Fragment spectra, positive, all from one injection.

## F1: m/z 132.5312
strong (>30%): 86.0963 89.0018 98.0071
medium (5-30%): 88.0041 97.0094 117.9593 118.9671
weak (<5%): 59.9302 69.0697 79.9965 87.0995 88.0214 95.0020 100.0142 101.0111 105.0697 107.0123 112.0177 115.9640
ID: Not annotated. tR 7.8 min.

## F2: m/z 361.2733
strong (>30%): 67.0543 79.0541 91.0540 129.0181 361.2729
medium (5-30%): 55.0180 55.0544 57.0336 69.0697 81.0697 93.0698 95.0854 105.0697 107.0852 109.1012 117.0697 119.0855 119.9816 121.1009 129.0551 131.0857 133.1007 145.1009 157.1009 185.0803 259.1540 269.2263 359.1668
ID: Composition C23H37O3+; not identified further. Estimated probability 1.00. tR 7.8 min.
Fragment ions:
55.0180 C3H3O+
55.0544 C4H7+
57.0336 C3H5O+
67.0543 C5H7+
69.0697 C5H9+
79.0541 C6H7+
81.0697 C6H9+
91.0540 C7H7+
93.0698 C7H9+
95.0854 C7H11+
105.0697 C8H9+
107.0852 C8H11+
109.1012 C8H13+
117.0697 C9H9+
119.0855 C9H11+
121.1009 C9H13+
129.0551 C6H9O3+
131.0857 C10H11+
133.1007 C10H13+
145.1009 C11H13+
157.1009 C12H13+
269.2263 C20H29+ loss of C3H8O3
361.2729 C23H37O3+ precursor

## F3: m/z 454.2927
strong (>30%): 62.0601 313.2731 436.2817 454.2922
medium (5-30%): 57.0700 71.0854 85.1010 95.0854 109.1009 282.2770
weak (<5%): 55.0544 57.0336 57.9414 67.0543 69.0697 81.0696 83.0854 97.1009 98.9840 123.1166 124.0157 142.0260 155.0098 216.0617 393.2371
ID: Lipid: LPE 16:0 (C21H44NO7P, [M+H]+). tR 7.7 min.
Fragment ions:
57.0336 C3H5O+
57.0700 C4H9+
62.0601 C2H8NO+
69.0697 C5H9+
71.0854 C5H11+
81.0696 C6H9+
83.0854 C6H11+
85.1010 C6H13+
95.0854 C7H11+
109.1009 C8H13+
313.2731 C19H37O3+ loss of C2H8NO4P
436.2817 C21H43NO6P+ loss of H2O
454.2922 C21H45NO7P+ precursor

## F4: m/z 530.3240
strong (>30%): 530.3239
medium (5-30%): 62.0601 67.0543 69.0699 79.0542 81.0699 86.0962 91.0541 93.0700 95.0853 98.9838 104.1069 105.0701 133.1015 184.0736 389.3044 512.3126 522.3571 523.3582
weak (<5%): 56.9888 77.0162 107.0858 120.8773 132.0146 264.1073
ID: Composition C27H49NO7P+; not identified further. Class: Glycerophospholipids. Estimated probability 0.97. tR 7.8 min.
Fragment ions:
62.0601 C2H8NO+
67.0543 C5H7+
69.0699 C5H9+
79.0542 C6H7+
81.0699 C6H9+
86.0962 C5H12N+
91.0541 C7H7+
93.0700 C7H9+
95.0853 C7H11+
98.9838 H4O4P+
104.1069 C5H14NO+
105.0701 C8H9+
107.0858 C8H11+
133.1015 C10H13+
184.0736 C5H15NO4P+
389.3044 C25H41O3+ loss of C2H8NO4P
512.3126 C27H47NO6P+ loss of H2O
530.3239 C27H49NO7P+ precursor

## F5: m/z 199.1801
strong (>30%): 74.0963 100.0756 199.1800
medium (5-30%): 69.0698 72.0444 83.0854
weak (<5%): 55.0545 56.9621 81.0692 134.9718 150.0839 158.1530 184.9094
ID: C11H23N2O+; most likely C11H22N2O as [M+H]+. No structure assigned. Class: Organic carbonic acids and derivatives. Estimated probability 0.95. tR 7.7 min.
Chance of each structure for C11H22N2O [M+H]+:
3-cyclohexyl-1,1-diethylurea, CCN(CC)C(=O)NC1CCCCC1, p=20%
not listed, p=80%
Fragment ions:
55.0545 C4H7+ loss of C7H16N2O
69.0698 C5H9+ loss of C6H14N2O
72.0444 C3H6NO+ loss of C8H17N
74.0963 C4H12N+ loss of C7H11NO
83.0854 C6H11+ loss of C5H12N2O
100.0756 C5H10NO+ loss of C6H13N
158.1530 C9H20NO+ loss of C2H3N
199.1800 C11H23N2O+ precursor

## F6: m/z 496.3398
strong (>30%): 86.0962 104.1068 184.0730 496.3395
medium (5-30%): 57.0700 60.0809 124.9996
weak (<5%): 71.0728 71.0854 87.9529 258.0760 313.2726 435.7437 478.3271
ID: Lipid: LPC 16:0 (C24H50NO7P, [M+H]+). tR 7.7 min.
Fragment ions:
57.0700 C4H9+
60.0809 C3H10N+
86.0962 C5H12N+
104.1068 C5H14NO+
124.9996 C2H6O4P+
184.0730 C5H15NO4P+
496.3395 C24H51NO7P+ precursor

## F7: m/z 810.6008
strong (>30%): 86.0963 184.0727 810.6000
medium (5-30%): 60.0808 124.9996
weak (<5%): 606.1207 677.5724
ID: [M+H]+ of PC 38:4, C46H84NO8P (rule-based lipid annotation). Sum composition; the individual chains are not resolved. tR 7.6 min.
Fragment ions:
60.0808 C3H10N+
86.0963 C5H12N+
124.9996 C2H6O4P+
184.0727 C5H15NO4P+
810.6000 C46H85NO8P+ precursor

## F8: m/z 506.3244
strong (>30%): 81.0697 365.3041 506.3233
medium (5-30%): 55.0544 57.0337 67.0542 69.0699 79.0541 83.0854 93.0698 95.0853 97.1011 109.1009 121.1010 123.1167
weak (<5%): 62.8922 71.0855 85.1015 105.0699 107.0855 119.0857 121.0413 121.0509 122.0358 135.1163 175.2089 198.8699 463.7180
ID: LPE 20:2, C25H48NO7P, [M+H]+; lysophosphatidylethanolamine by its class-specific fragments. tR 7.7 min.
Fragment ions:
55.0544 C4H7+
57.0337 C3H5O+
67.0542 C5H7+
69.0699 C5H9+
79.0541 C6H7+
81.0697 C6H9+
83.0854 C6H11+
93.0698 C7H9+
95.0853 C7H11+
97.1011 C7H13+
107.0855 C8H11+
109.1009 C8H13+
121.1010 C9H13+
123.1167 C9H15+
365.3041 C23H41O3+ loss of C2H8NO4P
506.3233 C25H49NO7P+ precursor

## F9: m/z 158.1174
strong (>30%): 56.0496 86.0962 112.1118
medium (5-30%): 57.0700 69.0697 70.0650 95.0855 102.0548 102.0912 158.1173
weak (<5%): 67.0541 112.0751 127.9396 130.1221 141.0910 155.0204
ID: C8H16NO2+; most likely C8H15NO2 as [M+H]+. No structure assigned. Estimated probability 0.86. tR 7.6 min.
Chance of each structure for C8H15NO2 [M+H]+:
2-(ethenylamino)-4-methylpentanoic acid, C=CNC(CC(C)C)C(=O)O, p=13%
2-methyl-4-(2-methylpropyl)-1,3-oxazolidin-5-one, CC(C)CC1NC(C)OC1=O, p=4%
not listed, p=83%
Fragment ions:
56.0496 C3H6N+ loss of C5H10O2
57.0700 C4H9+ loss of C4H7NO2
69.0697 C5H9+ loss of C3H7NO2
70.0650 C4H8N+ loss of C4H8O2
86.0962 C5H12N+ loss of C3H4O2
95.0855 C7H11+ loss of CH5NO2
102.0548 C4H8NO2+ loss of C4H8
102.0912 C5H12NO+ loss of C3H4O
112.1118 C7H14N+ loss of CH2O2
130.1221 C7H16NO+ loss of CO
141.0910 C8H13O2+ loss of NH3
158.1173 C8H16NO2+ precursor

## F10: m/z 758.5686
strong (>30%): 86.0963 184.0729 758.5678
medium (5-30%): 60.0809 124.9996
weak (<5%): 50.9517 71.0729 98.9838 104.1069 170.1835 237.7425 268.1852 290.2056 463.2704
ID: [M+H]+ of PC 34:2, C42H80NO8P (rule-based lipid annotation). tR 7.8 min.
Fragment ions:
60.0809 C3H10N+
86.0963 C5H12N+
124.9996 C2H6O4P+
184.0729 C5H15NO4P+
758.5678 C42H81NO8P+ precursor

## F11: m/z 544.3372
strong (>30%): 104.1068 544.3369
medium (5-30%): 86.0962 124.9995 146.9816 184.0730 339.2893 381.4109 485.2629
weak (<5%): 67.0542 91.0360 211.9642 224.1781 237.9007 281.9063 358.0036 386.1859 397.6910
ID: C26H52NNaO7P+; most likely C26H52NO7P as [M+Na]+. No structure assigned. Class: Glycerophospholipids. Estimated probability 0.95. tR 7.7 min.
Fragment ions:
67.0542 C5H7+
86.0962 C5H12N+
104.1068 C5H14NO+
146.9816 C2H5NaO4P+
339.2893 C21H39O3+
485.2629 C23H43NaO7P+ loss of C3H9N
544.3369 C26H52NNaO7P+ precursor

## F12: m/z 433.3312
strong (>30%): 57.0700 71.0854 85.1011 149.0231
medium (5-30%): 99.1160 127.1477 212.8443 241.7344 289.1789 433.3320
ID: Composition C27H45O4+; not identified further. Class: Benzene and substituted derivatives. Estimated probability 1.00. tR 7.8 min.
Fragment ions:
57.0700 C4H9+
71.0854 C5H11+
85.1011 C6H13+
99.1160 C7H15+
127.1477 C9H19+
149.0231 C8H5O3+
289.1789 C18H25O3+ loss of C9H20O
433.3320 C27H45O4+ precursor

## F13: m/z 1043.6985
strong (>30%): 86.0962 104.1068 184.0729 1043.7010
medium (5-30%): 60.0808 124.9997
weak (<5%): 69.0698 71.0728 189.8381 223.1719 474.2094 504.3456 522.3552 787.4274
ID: Composition C52H105N2O14P2+; not identified further. Class: Glycerophospholipids. Estimated probability 0.99. tR 7.7 min.
Fragment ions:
60.0808 C3H10N+
86.0962 C5H12N+
104.1068 C5H14NO+
124.9997 C2H6O4P+
184.0729 C5H15NO4P+
1043.7010 C52H105N2O14P2+ precursor

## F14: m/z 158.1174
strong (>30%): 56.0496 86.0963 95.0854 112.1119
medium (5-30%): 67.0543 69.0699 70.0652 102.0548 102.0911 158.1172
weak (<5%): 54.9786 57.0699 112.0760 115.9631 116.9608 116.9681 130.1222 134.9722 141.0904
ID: C8H16NO2+; most likely C8H15NO2 as [M+H]+. No structure assigned. Estimated probability 0.85. tR 7.8 min.
Chance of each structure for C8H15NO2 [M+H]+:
2-(ethenylamino)-4-methylpentanoic acid, C=CNC(CC(C)C)C(=O)O, p=13%
2-methyl-4-(2-methylpropyl)-1,3-oxazolidin-5-one, CC(C)CC1NC(C)OC1=O, p=4%
not listed, p=83%
Fragment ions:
56.0496 C3H6N+ loss of C5H10O2
57.0699 C4H9+ loss of C4H7NO2
67.0543 C5H7+ loss of C3H9NO2
69.0699 C5H9+ loss of C3H7NO2
70.0652 C4H8N+ loss of C4H8O2
86.0963 C5H12N+ loss of C3H4O2
95.0854 C7H11+ loss of CH5NO2
102.0548 C4H8NO2+ loss of C4H8
102.0911 C5H12NO+ loss of C3H4O
112.1119 C7H14N+ loss of CH2O2
130.1222 C7H16NO+ loss of CO
141.0904 C8H13O2+ loss of NH3
158.1172 C8H16NO2+ precursor

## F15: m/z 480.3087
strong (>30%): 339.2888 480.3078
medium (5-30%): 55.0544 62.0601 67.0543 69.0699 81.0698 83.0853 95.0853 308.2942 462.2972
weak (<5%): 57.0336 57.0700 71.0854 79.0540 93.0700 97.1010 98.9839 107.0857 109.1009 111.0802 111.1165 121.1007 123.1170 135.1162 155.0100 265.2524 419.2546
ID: Level 3: LPE 18:1 | C23H46NO7P | [M+H]+. The chain is known only by its carbons and double bonds. tR 7.7 min.
Fragment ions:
55.0544 C4H7+
57.0336 C3H5O+
57.0700 C4H9+
62.0601 C2H8NO+
67.0543 C5H7+
69.0699 C5H9+
71.0854 C5H11+
81.0698 C6H9+
83.0853 C6H11+
93.0700 C7H9+
95.0853 C7H11+
97.1010 C7H13+
98.9839 H4O4P+
107.0857 C8H11+
109.1009 C8H13+
121.1007 C9H13+
135.1162 C10H15+
155.0100 C3H8O5P+
308.2942 C20H38NO+ loss of C3H9O6P
339.2888 C21H39O3+ loss of C2H8NO4P
419.2546 C21H40O6P+ loss of C2H7NO
462.2972 C23H45NO6P+ loss of H2O
480.3078 C23H47NO7P+ precursor

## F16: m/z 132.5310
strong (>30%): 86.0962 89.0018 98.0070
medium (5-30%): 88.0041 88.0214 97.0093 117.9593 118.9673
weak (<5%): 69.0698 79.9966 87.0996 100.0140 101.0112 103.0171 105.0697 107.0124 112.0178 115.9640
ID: Unknown. tR 7.7 min.

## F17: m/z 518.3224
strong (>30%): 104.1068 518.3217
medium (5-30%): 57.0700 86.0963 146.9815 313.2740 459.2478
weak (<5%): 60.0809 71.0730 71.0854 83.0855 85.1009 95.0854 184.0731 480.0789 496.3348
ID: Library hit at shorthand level: LPC 16:0 | C24H50NO7P | [M+Na]+. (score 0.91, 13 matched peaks). tR 7.7 min.
Fragment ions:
57.0700 C4H9+
60.0809 C3H10N+
71.0854 C5H11+
83.0855 C6H11+
85.1009 C6H13+
86.0963 C5H12N+
95.0854 C7H11+
104.1068 C5H14NO+
146.9815 C2H5NaO4P+
313.2740 C19H37O3+
459.2478 C21H41NaO7P+ loss of C3H9N
518.3217 C24H50NNaO7P+ precursor

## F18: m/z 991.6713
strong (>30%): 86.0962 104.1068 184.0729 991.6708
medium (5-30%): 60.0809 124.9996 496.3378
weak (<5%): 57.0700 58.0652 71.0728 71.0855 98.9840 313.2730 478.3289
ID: Composition C48H101N2O14P2+; not identified further. Class: Glycerophospholipids. Estimated probability 0.98. tR 7.7 min.
Fragment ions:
60.0809 C3H10N+
86.0962 C5H12N+
104.1068 C5H14NO+
124.9996 C2H6O4P+
184.0729 C5H15NO4P+
496.3378 C24H51NO7P+
991.6708 C48H101N2O14P2+ precursor

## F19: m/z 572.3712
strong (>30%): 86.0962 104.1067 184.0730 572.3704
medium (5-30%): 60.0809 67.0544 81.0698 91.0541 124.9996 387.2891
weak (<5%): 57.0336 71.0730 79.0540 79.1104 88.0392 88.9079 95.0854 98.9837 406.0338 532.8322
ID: lysophosphatidylcholine; LPC 22:4; C30H54NO7P; [M+H]+. tR 7.8 min.
Fragment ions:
60.0809 C3H10N+
67.0544 C5H7+
81.0698 C6H9+
86.0962 C5H12N+
91.0541 C7H7+
104.1067 C5H14NO+
124.9996 C2H6O4P+
184.0730 C5H15NO4P+
387.2891 C25H39O3+ loss of C5H16NO4P
572.3704 C30H55NO7P+ precursor

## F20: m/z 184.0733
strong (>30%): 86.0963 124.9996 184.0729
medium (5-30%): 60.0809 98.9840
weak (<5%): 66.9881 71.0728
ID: Composition C5H15NO4P+; not identified further. May be an in-source fragment. Estimated probability 1.00. tR 7.7 min.
Fragment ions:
60.0809 C3H10N+ loss of C2H5O4P
86.0963 C5H12N+ loss of H3PO4
98.9840 H4O4P+ loss of C5H11N
124.9996 C2H6O4P+ loss of C3H9N
184.0729 C5H15NO4P+ precursor

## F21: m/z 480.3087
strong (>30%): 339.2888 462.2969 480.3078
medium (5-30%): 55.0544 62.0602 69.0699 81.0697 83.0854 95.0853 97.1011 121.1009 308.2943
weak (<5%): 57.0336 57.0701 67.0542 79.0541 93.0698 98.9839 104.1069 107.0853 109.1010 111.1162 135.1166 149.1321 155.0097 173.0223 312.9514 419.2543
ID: Fragments are those of a lysophosphatidylethanolamine. Mass fits LPE 18:1, C23H46NO7P, as [M+H]+. tR 7.8 min.
Fragment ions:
55.0544 C4H7+
57.0336 C3H5O+
57.0701 C4H9+
62.0602 C2H8NO+
67.0542 C5H7+
69.0699 C5H9+
79.0541 C6H7+
81.0697 C6H9+
83.0854 C6H11+
95.0853 C7H11+
97.1011 C7H13+
98.9839 H4O4P+
107.0853 C8H11+
109.1010 C8H13+
111.1162 C8H15+
121.1009 C9H13+
135.1166 C10H15+
149.1321 C11H17+
155.0097 C3H8O5P+
308.2943 C20H38NO+ loss of C3H9O6P
339.2888 C21H39O3+ loss of C2H8NO4P
419.2543 C21H40O6P+ loss of C2H7NO
462.2969 C23H45NO6P+ loss of H2O
480.3078 C23H47NO7P+ precursor

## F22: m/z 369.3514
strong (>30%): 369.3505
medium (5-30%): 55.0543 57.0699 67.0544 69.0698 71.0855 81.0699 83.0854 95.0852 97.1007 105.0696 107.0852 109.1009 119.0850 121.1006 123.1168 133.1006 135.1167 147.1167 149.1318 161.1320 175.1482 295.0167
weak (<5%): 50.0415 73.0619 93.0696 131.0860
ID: Composition C27H45+; not identified further. Class: Steroids and steroid derivatives. Estimated probability 1.00. tR 7.8 min.
Fragment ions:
55.0543 C4H7+
57.0699 C4H9+
67.0544 C5H7+
69.0698 C5H9+
71.0855 C5H11+
81.0699 C6H9+
83.0854 C6H11+
93.0696 C7H9+
95.0852 C7H11+
97.1007 C7H13+
105.0696 C8H9+
107.0852 C8H11+
109.1009 C8H13+
119.0850 C9H11+
121.1006 C9H13+
123.1168 C9H15+
131.0860 C10H11+
133.1006 C10H13+
135.1167 C10H15+
147.1167 C11H15+
149.1318 C11H17+
161.1320 C12H17+
175.1482 C13H19+ loss of C14H26
369.3505 C27H45+ precursor

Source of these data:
Source: Mus musculus
Mass spectrometer: Q Exactive
Dataset: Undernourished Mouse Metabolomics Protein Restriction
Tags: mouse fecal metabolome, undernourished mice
